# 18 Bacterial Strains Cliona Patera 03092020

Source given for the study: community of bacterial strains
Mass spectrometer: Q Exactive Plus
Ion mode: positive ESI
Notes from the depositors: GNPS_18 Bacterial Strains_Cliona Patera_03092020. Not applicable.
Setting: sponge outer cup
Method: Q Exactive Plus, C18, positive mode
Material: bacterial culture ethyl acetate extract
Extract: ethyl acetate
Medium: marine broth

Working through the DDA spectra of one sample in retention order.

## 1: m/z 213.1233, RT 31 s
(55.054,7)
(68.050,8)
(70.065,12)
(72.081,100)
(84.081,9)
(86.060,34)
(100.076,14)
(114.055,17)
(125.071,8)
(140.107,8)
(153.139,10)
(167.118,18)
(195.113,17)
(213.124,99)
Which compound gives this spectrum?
Ion formula C10H17N2O3+; adduct and structure open. (p = 1.00).
Peak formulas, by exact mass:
213.124: precursor
195.113: C10H15N2O2+ (loss of H2O)
167.118: C9H15N2O+ (loss of CH2O2)
140.107: C8H14NO+ (loss of C2H3NO2)
125.071: C6H9N2O+ (loss of C4H8O2)
114.055: C5H8NO2+ (loss of C5H9NO)
100.076: C5H10NO+
86.060: C4H8NO+
84.081: C5H10N+
72.081: C4H10N+
70.065: C4H8N+
68.050: C4H6N+
55.054: C4H7+

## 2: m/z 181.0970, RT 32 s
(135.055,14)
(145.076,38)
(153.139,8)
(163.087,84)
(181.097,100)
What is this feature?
Ion formula C9H13N2O2+; adduct and structure open. (p = 0.99).
Peak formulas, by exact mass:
181.097: precursor
163.087: C9H11N2O+ (loss of H2O)
145.076: C9H9N2+ (loss of 2 H2O)
135.055: C7H7N2O+ (loss of C2H6O)

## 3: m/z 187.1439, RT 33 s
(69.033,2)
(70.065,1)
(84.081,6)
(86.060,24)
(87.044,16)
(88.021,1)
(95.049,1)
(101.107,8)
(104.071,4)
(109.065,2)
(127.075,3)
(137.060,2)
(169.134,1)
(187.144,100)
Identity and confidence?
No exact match. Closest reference: a known compound, O=C(O)CCCNC1CCCCC1 ([M+H]+ 186.1489), shifted by +0.9952 (+N -CH). That gives C9H18N2O2 ([M+H]+). The scaffold is a hypothesis.
Peak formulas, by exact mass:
187.144: precursor
104.071: C4H10NO2+ (loss of C5H9N)
101.107: C5H13N2+ (loss of C4H6O2)
87.044: C4H7O2+
86.060: C4H8NO+
84.081: C5H10N+
69.033: C4H5O+

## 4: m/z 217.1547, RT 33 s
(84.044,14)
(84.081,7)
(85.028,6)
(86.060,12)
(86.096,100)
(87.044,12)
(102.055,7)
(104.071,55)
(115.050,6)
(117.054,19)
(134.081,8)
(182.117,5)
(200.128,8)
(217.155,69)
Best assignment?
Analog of Leu-Glu (CC(C)CC(N)C(=O)NC(CCC(=O)O)C(=O)O); mass difference -43.9898, -CO2. That gives C10H20N2O3 ([M+H]+). The link is tentative.
Peak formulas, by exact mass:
217.155: precursor
104.071: C4H10NO2+
102.055: C4H8NO2+
86.096: C5H12N+
86.060: C4H8NO+
85.028: C4H5O2+
84.081: C5H10N+
84.044: C4H6NO+

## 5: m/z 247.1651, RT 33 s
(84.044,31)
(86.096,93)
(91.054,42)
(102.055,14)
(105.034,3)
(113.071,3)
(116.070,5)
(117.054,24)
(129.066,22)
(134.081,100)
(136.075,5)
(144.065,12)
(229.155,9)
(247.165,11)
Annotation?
Ion formula C11H23N2O4+; adduct and structure open. (p = 1.00).
Peak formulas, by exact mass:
247.165: precursor
229.155: C11H21N2O3+ (loss of H2O)
144.065: C6H10NO3+
136.075: C8H10NO+
134.081: C5H12NO3+
129.066: C5H9N2O2+
117.054: C5H9O3+
116.070: C5H10NO2+
102.055: C4H8NO2+
91.054: C7H7+
86.096: C5H12N+
84.044: C4H6NO+

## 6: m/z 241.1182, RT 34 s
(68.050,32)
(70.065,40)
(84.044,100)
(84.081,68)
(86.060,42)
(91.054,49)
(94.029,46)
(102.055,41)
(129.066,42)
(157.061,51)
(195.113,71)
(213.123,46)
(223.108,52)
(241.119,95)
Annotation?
Ion formula C11H17N2O4+; adduct and structure open. (p = 0.99).
Peak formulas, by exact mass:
241.119: precursor
223.108: C11H15N2O3+ (loss of H2O)
213.123: C10H17N2O3+ (loss of CO)
195.113: C10H15N2O2+ (loss of CH2O2)
157.061: C6H9N2O3+ (loss of C5H8O)
129.066: C5H9N2O2+
102.055: C4H8NO2+
94.029: C5H4NO+
91.054: C7H7+
86.060: C4H8NO+
84.081: C5H10N+
84.044: C4H6NO+
70.065: C4H8N+
68.050: C4H6N+

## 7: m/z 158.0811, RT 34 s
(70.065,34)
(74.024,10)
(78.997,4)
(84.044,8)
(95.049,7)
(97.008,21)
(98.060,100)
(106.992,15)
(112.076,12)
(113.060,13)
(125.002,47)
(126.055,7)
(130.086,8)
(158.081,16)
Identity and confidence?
Ion formula C7H12NO3+; adduct and structure open. (p = 0.99).
Peak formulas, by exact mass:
158.081: precursor
130.086: C6H12NO2+ (loss of CO)
126.055: C6H8NO2+ (loss of CH4O)
113.060: C6H9O2+ (loss of CH3NO)
112.076: C6H10NO+ (loss of CH2O2)
98.060: C5H8NO+ (loss of C2H4O2)
95.049: C6H7O+ (loss of CH5NO2)
84.044: C4H6NO+ (loss of C3H6O2)
74.024: C2H4NO2+ (loss of C5H8O)
70.065: C4H8N+ (loss of C3H4O3)

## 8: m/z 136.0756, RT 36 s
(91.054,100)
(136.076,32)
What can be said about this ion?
Ion formula C8H10NO+; adduct and structure open. (p = 1.00).
Peak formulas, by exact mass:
136.076: precursor
91.054: C7H7+ (loss of CH3NO)

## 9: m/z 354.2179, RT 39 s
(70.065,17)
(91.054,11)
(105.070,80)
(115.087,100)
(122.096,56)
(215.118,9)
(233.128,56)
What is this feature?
Ion C21H28N3O2+, likely [M+H]+ of C21H27N3O2; structure open. Likely class: Carboxylic acids and derivatives. (p = 0.94).
Structure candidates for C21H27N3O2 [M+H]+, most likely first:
NCCCC(NC(=O)Cc1ccccc1)C(=O)NCCc1ccccc1 (in silico) 12%
something else 88%
Peak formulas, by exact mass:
233.128: C13H17N2O2+
215.118: C13H15N2O+
122.096: C8H12N+
115.087: C5H11N2O+
105.070: C8H9+
91.054: C7H7+
70.065: C4H8N+

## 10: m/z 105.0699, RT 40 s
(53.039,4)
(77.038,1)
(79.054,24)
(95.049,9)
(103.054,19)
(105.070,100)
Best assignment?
Ion formula C8H9+; adduct and structure open. Possibly formed in the source. (p = 1.00).
Peak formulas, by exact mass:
105.070: precursor
79.054: C6H7+ (loss of C2H2)
53.039: C4H5+ (loss of C4H4)

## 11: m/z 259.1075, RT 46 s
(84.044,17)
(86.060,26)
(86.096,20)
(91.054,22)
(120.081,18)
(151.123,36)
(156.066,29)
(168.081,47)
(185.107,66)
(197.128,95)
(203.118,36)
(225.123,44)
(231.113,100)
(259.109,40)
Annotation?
Ion formula C14H15N2O3+; adduct and structure open. (p = 0.98).
Peak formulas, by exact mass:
259.109: precursor
231.113: C13H15N2O2+ (loss of CO)
203.118: C12H15N2O+ (loss of C2O2)
185.107: C12H13N2+ (loss of C2H2O3)
168.081: C12H10N+ (loss of C2H5NO3)
156.066: C7H10NO3+
120.081: C8H10N+
91.054: C7H7+
86.060: C4H8NO+
84.044: C4H6NO+

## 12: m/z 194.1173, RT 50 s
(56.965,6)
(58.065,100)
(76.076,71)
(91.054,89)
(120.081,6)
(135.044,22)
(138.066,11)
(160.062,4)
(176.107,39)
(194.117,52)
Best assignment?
Ion C11H16NO2+, likely [M+H]+ of C11H15NO2; structure open. (p = 1.00).
Peak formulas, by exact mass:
194.117: precursor
176.107: C11H14NO+ (loss of H2O)
135.044: C8H7O2+ (loss of C3H9N)
120.081: C8H10N+ (loss of C3H6O2)
91.054: C7H7+
76.076: C3H10NO+
58.065: C3H8N+

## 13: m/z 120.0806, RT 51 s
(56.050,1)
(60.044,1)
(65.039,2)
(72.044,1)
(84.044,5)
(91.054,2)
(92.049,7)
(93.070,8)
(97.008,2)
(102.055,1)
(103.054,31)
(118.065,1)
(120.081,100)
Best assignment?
Ion formula C8H10N+; adduct and structure open. (p = 1.00).
Peak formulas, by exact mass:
120.081: precursor
103.054: C8H7+ (loss of NH3)
93.070: C7H9+ (loss of HCN)
92.049: C6H6N+ (loss of C2H4)
91.054: C7H7+ (loss of CH3N)
65.039: C5H5+ (loss of C3H5N)

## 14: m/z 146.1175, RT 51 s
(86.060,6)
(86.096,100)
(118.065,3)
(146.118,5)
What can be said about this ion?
Ion formula C7H16NO2+; adduct and structure open. (p = 1.00).
Peak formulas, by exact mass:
146.118: precursor
86.096: C5H12N+ (loss of C2H4O2)
86.060: C4H8NO+ (loss of C3H8O)

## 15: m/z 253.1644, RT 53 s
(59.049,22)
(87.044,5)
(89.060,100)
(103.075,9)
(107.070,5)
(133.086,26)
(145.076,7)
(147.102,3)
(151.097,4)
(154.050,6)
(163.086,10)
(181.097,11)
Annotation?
Ion C11H25O6+, likely [M+H]+ of C11H24O6; structure open. (p = 0.96).
Structure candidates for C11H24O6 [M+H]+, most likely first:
CC(CO)OCCOCCOCCOCCO (in silico) 11%
something else 89%
Peak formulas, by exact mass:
151.097: C6H15O4+
133.086: C6H13O3+
107.070: C4H11O3+
103.075: C5H11O2+
89.060: C4H9O2+
87.044: C4H7O2+
59.049: C3H7O+

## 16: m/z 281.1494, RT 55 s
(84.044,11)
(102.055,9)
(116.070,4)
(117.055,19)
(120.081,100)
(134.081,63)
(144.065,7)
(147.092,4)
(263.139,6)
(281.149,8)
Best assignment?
Ion C14H21N2O4+, likely [M+H]+ of C14H20N2O4; structure open. (p = 0.96).
Structure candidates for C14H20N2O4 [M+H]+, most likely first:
COC(=O)C(NC(=O)C(N)Cc1ccccc1)C(C)O (in silico) 21%
something else 79%
Peak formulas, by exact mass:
281.149: precursor
263.139: C14H19N2O3+ (loss of H2O)
144.065: C6H10NO3+
134.081: C5H12NO3+
120.081: C8H10N+
117.055: C5H9O3+
116.070: C5H10NO2+
102.055: C4H8NO2+
84.044: C4H6NO+

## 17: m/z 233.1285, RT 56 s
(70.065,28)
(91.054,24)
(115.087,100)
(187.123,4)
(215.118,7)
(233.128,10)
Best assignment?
Ion formula C13H17N2O2+; adduct and structure open. (p = 1.00).
Peak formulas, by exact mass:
233.128: precursor
215.118: C13H15N2O+ (loss of H2O)
187.123: C12H15N2+ (loss of CH2O2)
115.087: C5H11N2O+
91.054: C7H7+
70.065: C4H8N+

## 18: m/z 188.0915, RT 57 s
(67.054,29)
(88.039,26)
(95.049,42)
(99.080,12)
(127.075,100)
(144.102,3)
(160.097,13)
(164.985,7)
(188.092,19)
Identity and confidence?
Ion formula C8H14NO4+; adduct and structure open. (p = 0.97).
Peak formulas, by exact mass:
188.092: precursor
160.097: C7H14NO3+ (loss of CO)
127.075: C7H11O2+ (loss of CH3NO2)
99.080: C6H11O+ (loss of C2H3NO3)
95.049: C6H7O+ (loss of C2H7NO3)
88.039: C3H6NO2+
67.054: C5H7+

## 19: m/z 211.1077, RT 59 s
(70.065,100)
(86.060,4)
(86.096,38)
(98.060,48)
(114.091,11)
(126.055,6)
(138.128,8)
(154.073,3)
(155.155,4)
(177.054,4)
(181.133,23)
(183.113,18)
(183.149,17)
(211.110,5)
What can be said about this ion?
Ion C10H15N2O3+, likely [M+H]+ of C10H14N2O3; structure open. (p = 0.95).
Structure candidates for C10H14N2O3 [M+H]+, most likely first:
Cyclic-Pro-hyp, O=C1C2CC(O)CN2C(=O)C2CCCN12 18%
something else 82%
Peak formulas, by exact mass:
211.110: precursor
183.113: C9H15N2O2+ (loss of CO)
126.055: C6H8NO2+ (loss of C4H7NO)
114.091: C6H12NO+ (loss of C4H3NO2)
98.060: C5H8NO+
86.096: C5H12N+
86.060: C4H8NO+
70.065: C4H8N+

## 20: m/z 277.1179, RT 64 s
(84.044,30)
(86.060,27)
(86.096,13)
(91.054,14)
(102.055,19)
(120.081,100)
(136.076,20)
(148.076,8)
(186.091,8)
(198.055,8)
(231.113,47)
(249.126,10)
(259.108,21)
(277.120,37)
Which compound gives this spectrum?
Ion C14H17N2O4+, likely [M+H]+ of C14H16N2O4; structure open. (p = 0.79).
Peak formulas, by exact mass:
277.120: precursor
259.108: C14H15N2O3+ (loss of H2O)
231.113: C13H15N2O2+ (loss of CH2O2)
198.055: C12H8NO2+ (loss of C2H9NO2)
186.091: C12H12NO+ (loss of C2H5NO3)
148.076: C9H10NO+
136.076: C8H10NO+
120.081: C8H10N+
102.055: C4H8NO2+
91.054: C7H7+
86.096: C5H12N+
86.060: C4H8NO+
84.044: C4H6NO+

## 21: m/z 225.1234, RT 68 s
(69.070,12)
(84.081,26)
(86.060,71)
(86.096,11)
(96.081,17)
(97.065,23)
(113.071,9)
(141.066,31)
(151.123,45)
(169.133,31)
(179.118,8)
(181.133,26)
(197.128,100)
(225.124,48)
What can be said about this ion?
Ion C11H17N2O3+, likely [M+H]+ of C11H16N2O3; structure open. Likely class: Carboxylic acids and derivatives. (p = 0.77).
Structure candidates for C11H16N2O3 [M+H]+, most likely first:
CC(C)C=C1NC(=O)C2CC(O)CN2C1=O (in silico) 16%
something else 84%
Peak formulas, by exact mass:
225.124: precursor
197.128: C10H17N2O2+ (loss of CO)
181.133: C10H17N2O+ (loss of CO2)
179.118: C10H15N2O+ (loss of CH2O2)
169.133: C9H17N2O+ (loss of C2O2)
151.123: C9H15N2+ (loss of C2H2O3)
141.066: C6H9N2O2+ (loss of C5H8O)
113.071: C5H9N2O+
97.065: C6H9O+
96.081: C6H10N+
86.096: C5H12N+
86.060: C4H8NO+
84.081: C5H10N+
69.070: C5H9+

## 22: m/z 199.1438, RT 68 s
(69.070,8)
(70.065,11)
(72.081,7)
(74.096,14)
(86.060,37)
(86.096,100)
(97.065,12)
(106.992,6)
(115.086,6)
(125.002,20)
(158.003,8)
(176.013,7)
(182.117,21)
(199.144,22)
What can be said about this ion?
Ion formula probably C10H19N2O2+. Possibly formed in the source. (p = 0.89).
Peak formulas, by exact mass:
199.144: precursor
182.117: C10H16NO2+ (loss of NH3)
115.086: C5H11N2O+ (loss of C5H8O)
97.065: C6H9O+
86.096: C5H12N+
86.060: C4H8NO+
74.096: C4H12N+
72.081: C4H10N+
70.065: C4H8N+
69.070: C5H9+

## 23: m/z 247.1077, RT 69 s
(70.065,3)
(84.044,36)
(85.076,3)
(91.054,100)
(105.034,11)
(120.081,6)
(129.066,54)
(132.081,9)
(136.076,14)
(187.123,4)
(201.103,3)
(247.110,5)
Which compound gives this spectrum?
Antineoplaston A10, C13H14N2O3, [M+H]+, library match (level 2). SMILES O=C1CCC(NC(=O)Cc2ccccc2)C(=O)N1.
Peak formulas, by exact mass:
247.110: precursor
136.076: C8H10NO+ (*NC(=O)Cc1ccccc1)
129.066: C5H9N2O2+ (*NC1CCC(=O)NC1=O)
91.054: C7H7+ benzyl/tropylium
84.044: C4H6NO+

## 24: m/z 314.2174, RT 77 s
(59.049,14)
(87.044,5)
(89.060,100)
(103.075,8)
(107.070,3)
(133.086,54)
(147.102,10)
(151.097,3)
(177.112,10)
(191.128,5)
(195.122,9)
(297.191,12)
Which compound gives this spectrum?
Ion C13H32NO7+, likely [M+NH4]+ of C13H28O7; structure open. (p = 1.00).
Structure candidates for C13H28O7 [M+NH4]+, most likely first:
hexaethylene glycol monomethyl ether, COCCOCCOCCOCCOCCOCCO 30%
OCCCOCCOCCOCCOCCOCCO 25%
CC(O)COCCOCCOCCOCCOCCO 7%
something else 38%
Peak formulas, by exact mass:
297.191: C13H29O7+ (loss of NH3)
195.122: C8H19O5+
147.102: C7H15O3+
133.086: C6H13O3+
103.075: C5H11O2+
89.060: C4H9O2+
87.044: C4H7O2+
59.049: C3H7O+

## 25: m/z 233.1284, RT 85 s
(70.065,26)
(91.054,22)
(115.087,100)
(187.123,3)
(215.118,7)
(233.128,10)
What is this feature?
Ion formula C13H17N2O2+; adduct and structure open. Likely class: Carboxylic acids and derivatives. (p = 1.00).
Peak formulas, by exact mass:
233.128: precursor
215.118: C13H15N2O+ (loss of H2O)
115.087: C5H11N2O+
91.054: C7H7+
70.065: C4H8N+

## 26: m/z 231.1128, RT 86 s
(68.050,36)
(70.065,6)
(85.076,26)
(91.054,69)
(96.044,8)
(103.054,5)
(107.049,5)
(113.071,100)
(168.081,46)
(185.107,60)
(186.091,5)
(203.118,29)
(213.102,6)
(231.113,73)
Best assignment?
Ion formula C13H15N2O2+; adduct and structure open. (p = 0.99).
Peak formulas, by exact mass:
231.113: precursor
213.102: C13H13N2O+ (loss of H2O)
203.118: C12H15N2O+ (loss of CO)
186.091: C12H12NO+ (loss of CH3NO)
185.107: C12H13N2+ (loss of CH2O2)
168.081: C12H10N+ (loss of CH5NO2)
113.071: C5H9N2O+
107.049: C7H7O+
103.054: C8H7+
96.044: C5H6NO+
91.054: C7H7+
85.076: C4H9N2+
70.065: C4H8N+
68.050: C4H6N+

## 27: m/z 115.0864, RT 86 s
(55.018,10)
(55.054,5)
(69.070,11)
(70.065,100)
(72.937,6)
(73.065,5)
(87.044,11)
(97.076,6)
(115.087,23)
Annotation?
Ion formula C5H11N2O+; adduct and structure open. Possibly formed in the source. (p = 1.00).
Peak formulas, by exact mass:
115.087: precursor
97.076: C5H9N2+ (loss of H2O)
73.065: C4H9O+ (loss of CH2N2)
70.065: C4H8N+ (loss of CH3NO)
55.054: C4H7+ (loss of CH4N2O)
55.018: C3H3O+ (loss of C2H8N2)

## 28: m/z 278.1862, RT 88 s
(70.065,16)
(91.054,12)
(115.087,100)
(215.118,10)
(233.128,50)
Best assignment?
Ion C15H24N3O2+; neutral C15H23N3O2, RDBE 6; structure open.
Peak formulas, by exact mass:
233.128: C13H17N2O2+ (loss of C2H7N)
215.118: C13H15N2O+ (loss of C2H9NO)
115.087: C5H11N2O+
91.054: C7H7+
70.065: C4H8N+

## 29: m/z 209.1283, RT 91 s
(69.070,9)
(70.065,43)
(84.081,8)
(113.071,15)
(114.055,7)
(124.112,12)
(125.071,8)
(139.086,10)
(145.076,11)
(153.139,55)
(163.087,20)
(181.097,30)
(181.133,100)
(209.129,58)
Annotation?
Ion formula C11H17N2O2+; adduct and structure open. (p = 0.93).
Peak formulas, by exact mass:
209.129: precursor
181.133: C10H17N2O+ (loss of CO)
181.097: C9H13N2O2+ (loss of C2H4)
163.087: C9H11N2O+ (loss of C2H6O)
153.139: C9H17N2+ (loss of C2O2)
145.076: C9H9N2+ (loss of C2H8O2)
139.086: C7H11N2O+ (loss of C4H6O)
125.071: C6H9N2O+ (loss of C5H8O)
124.112: C8H14N+ (loss of C3H3NO2)
114.055: C5H8NO2+ (loss of C6H9N)
113.071: C5H9N2O+ (loss of C6H8O)
84.081: C5H10N+
70.065: C4H8N+
69.070: C5H9+

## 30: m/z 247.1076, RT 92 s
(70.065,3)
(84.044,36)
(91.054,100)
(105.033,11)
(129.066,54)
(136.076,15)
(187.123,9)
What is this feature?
Level 2: Antineoplaston A10 | C13H14N2O3 | [M+H]+ | O=C1CCC(NC(=O)Cc2ccccc2)C(=O)N1.
Peak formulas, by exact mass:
136.076: C8H10NO+ (*NC(=O)Cc1ccccc1)
129.066: C5H9N2O2+ (*NC1CCC(=O)NC1=O)
91.054: C7H7+ benzyl/tropylium
84.044: C4H6NO+

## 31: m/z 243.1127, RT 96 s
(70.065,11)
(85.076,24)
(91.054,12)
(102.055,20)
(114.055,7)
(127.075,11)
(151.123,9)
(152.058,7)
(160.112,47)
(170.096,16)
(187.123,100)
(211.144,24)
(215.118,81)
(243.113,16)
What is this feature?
Ion formula C14H15N2O2+; adduct and structure open. (p = 0.99).
Structure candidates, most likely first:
cyclo(6,7-en-Pro-Phe), O=C1NC(Cc2ccccc2)C(=O)N2CCC=C12 as [M+H]+ 35%
3S-hydroxylcyclo(S-Pro-S-Phe), O=C1NC(Cc2ccccc2)C(=O)N2C(O)CCC12 as [M+H-H2O]+ 4%
something else 61%
Peak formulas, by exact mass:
243.113: precursor
215.118: C13H15N2O+ (loss of CO)
187.123: C12H15N2+ (loss of C2O2)
170.096: C12H12N+ (loss of C2H3NO2)
160.112: C11H14N+ (loss of C3HNO2)
127.075: C7H11O2+
114.055: C5H8NO2+
102.055: C4H8NO2+
91.054: C7H7+
85.076: C4H9N2+
70.065: C4H8N+

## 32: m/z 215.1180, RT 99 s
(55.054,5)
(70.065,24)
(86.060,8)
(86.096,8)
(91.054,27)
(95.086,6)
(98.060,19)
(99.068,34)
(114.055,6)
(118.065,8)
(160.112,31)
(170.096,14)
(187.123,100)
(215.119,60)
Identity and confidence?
Ion formula C13H15N2O+; adduct and structure open. (p = 0.99).
Peak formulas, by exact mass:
215.119: precursor
187.123: C12H15N2+ (loss of CO)
170.096: C12H12N+ (loss of CH3NO)
160.112: C11H14N+ (loss of C2HNO)
118.065: C8H8N+ (loss of C5H7NO)
98.060: C5H8NO+
95.086: C7H11+
91.054: C7H7+
86.060: C4H8NO+
70.065: C4H8N+
55.054: C4H7+

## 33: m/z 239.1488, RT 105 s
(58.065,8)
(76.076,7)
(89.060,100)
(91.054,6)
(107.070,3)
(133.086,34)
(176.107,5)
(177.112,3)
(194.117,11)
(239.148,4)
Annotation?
Ion formula C10H23O6+; adduct and structure open. Possibly formed in the source. (p = 1.00).
Peak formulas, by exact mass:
239.148: precursor
133.086: C6H13O3+
91.054: C7H7+
89.060: C4H9O2+
